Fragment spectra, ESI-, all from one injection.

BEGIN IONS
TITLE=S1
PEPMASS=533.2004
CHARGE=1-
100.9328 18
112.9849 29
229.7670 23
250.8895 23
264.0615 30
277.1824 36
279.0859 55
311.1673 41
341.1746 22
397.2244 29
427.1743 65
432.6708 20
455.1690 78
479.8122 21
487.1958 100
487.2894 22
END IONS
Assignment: Composition C27H33O11-; not identified further. Estimated probability 0.91. tR 1.8 min. Energy setting: 35.
Fragment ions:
277.1824 C17H25O3-
279.0859 C14H15O6-
341.1746 C21H25O4- loss of C6H8O7
427.1743 C24H27O7- loss of C3H6O4
455.1690 C25H27O8- loss of C2H6O3
487.1958 C26H31O9- loss of CH2O2

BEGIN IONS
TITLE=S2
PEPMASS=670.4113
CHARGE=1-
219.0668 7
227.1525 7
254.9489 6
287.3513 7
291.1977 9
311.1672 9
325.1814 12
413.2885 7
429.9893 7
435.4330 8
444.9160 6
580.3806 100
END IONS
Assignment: Composition C31H56N7O9-; not identified further. Estimated probability 0.93. tR 1.9 min. Energy setting: 35.
Fragment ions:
435.4330 C28H55N2O-
580.3806 C28H50N7O6- loss of C3H6O3

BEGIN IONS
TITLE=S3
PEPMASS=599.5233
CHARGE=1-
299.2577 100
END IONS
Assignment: Composition C36H71O6-; not identified further. Class: Fatty Acyls. Estimated probability 0.99. tR 2.1 min. Energy setting: 35.
Fragment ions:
299.2577 C18H35O3-

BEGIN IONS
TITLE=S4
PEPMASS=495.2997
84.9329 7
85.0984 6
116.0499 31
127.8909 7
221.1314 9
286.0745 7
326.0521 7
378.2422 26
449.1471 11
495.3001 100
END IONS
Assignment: No confident match or formula. tR 3.0 min. Energy setting: 35.

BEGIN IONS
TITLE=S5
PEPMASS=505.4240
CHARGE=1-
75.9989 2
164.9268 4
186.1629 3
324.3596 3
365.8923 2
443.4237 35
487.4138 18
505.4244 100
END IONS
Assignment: Likely formula C32H58O4 ([M-H]-, ion C32H57O4-). Class: Fatty Acyls. Estimated probability 0.91. tR 3.0 min. Energy setting: 35.
Fragment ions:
443.4237 C31H55O- loss of CH2O3
487.4138 C32H55O3- loss of H2O
505.4244 C32H57O4- precursor

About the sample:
Source: Homo sapiens
Acquired on: Obitrap ID-X Tribrid
This injection: clinical group: deceased body donor; method: HILIC, negative ESI, metabolomics; time: 834 days post-mortem; material: tibial bone; decomposition stage: Skeletonised
Title: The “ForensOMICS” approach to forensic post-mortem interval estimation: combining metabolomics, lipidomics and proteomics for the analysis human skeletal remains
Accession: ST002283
